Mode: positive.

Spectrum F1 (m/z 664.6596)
646.648	999	C43H84NO2+
264.267	354	C18H34N+
664.656	275	C43H86NO3+ (precursor)
628.637	86	C43H82NO+
282.279	54	C18H36NO+
647.544	53
369.350	42
252.268	32
616.635	25
Assignment: Lipid: Cer 18:1;O2/25:0 (C43H85NO3, [M+H]+). Retention 551 s.

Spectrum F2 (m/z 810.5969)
810.599	999	C46H85NO8P+ (precursor)
786.597	442
184.072	240	C5H15NO4P+
782.565	61	C44H81NO8P+
758.566	12
Assignment: [M+H]+ of PC 38:4, C46H84NO8P (rule-based lipid annotation). Retention 569 s.

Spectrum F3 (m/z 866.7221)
866.722	999	C55H96NO6+ (precursor)
599.500	115	C39H67O4+
545.454	107	C35H61O4+
758.567	72
849.693	65	C55H93O6+
569.456	54	C37H61O4+
623.501	50	C41H67O4+
521.455	28	C33H61O4+
601.519	22	C39H69O4+
571.470	20	C37H63O4+
337.273	17	C21H37O3+
625.518	17	C41H69O4+
519.438	16	C33H59O4+
567.441	13	C37H59O4+
547.469	12	C35H63O4+
184.073	11
597.487	10	C39H65O4+
595.469	9	C39H63O4+
621.487	9	C41H65O4+
287.237	9	C20H31O+
863.948	7
573.486	7	C37H65O4+
831.683	7	C55H91O5+
339.289	6	C21H39O3+
269.226	5	C20H29+
Assignment: [M+NH4]+ of TG 52:7, C55H92O6 (rule-based lipid annotation). Retention 587 s.

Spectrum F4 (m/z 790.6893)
790.689	999	C49H92NO6+ (precursor)
575.502	351	C37H67O4+
517.423	152	C33H57O4+
493.425	118	C31H57O4+
547.470	40	C35H63O4+
184.072	40
491.404	34
391.286	33
519.439	32	C33H59O4+
149.023	24	C8H5O3+
436.343	23	C26H46NO4+
773.669	22	C49H89O6+
773.805	20
521.463	18
549.486	17	C35H65O4+
573.483	17	C37H65O4+
495.442	15	C31H59O4+
603.534	15	C39H71O4+
339.291	14
279.160	12
788.067	11
163.147	11
313.274	10
185.076	10
263.233	9
547.513	9
337.273	9
601.521	9
Assignment: [M+NH4]+ of TG 46:3, C49H88O6 (rule-based lipid annotation). Sum composition; the individual chains are not resolved. Retention 583 s.

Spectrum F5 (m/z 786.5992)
786.600	999	C44H85NO8P+ (precursor)
782.569	332
184.073	228	C5H15NO4P+
758.568	78	C42H81NO8P+
599.501	9
782.727	9
Assignment: [M+H]+ of PC 36:2, C44H84NO8P (rule-based lipid annotation). Sum composition; the individual chains are not resolved. Possibly an in-source product of F2. Retention 569 s.

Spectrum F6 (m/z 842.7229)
842.721	999	C53H96NO6+ (precursor)
547.470	148	C35H63O4+
545.454	145	C35H61O4+
825.692	88	C53H93O6+
571.469	84	C37H63O4+
599.501	71	C39H67O4+
597.486	64	C39H65O4+
573.485	52	C37H65O4+
711.565	49
601.515	14	C39H69O4+
261.220	12	C18H29O+
337.272	10	C21H37O3+
543.440	9	C35H59O4+
807.679	9	C53H91O5+
243.209	7	C18H27+
575.503	6
311.257	5
263.235	5
Assignment: triacylglycerol; TG 50:5; C53H92O6; [M+NH4]+. Only the total of carbons and double bonds is known. Retention 588 s.

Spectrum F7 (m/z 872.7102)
872.711	999	C50H99NO8P+ (precursor)
856.714	205
184.073	153	C5H15NO4P+
856.579	26
846.692	13	C48H97NO8P+
785.588	9
856.533	7
773.539	6
Assignment: [M+H]+ of PC 42:1, C50H98NO8P (rule-based lipid annotation). Only the total of carbons and double bonds is known. Retention 547 s.

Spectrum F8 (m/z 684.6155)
684.613	999	C41H82NO6+ (precursor)
467.408	426	C29H55O4+
439.378	230	C27H51O4+
411.346	220	C25H47O4+
523.469	147	C33H63O4+
383.314	122	C23H43O4+
646.648	93
551.503	92	C35H67O4+
529.460	88
495.439	78	C31H59O4+
369.349	39	C27H45+
473.398	33
264.268	23	C18H34N+
203.106	23	C13H15O2+
664.654	22
161.096	19	C11H13O+
545.456	18
183.174	15
579.536	13
682.411	10
628.637	10
649.586	10
664.573	10
387.360	10
Assignment: Lipid: TG 38:0 (C41H78O6, [M+NH4]+). Retention 553 s.

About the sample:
Organism: Mus musculus
Sample: material: plasma; time: 10 months; treatment: maternal Western high-fat diet, no BPA
Dataset: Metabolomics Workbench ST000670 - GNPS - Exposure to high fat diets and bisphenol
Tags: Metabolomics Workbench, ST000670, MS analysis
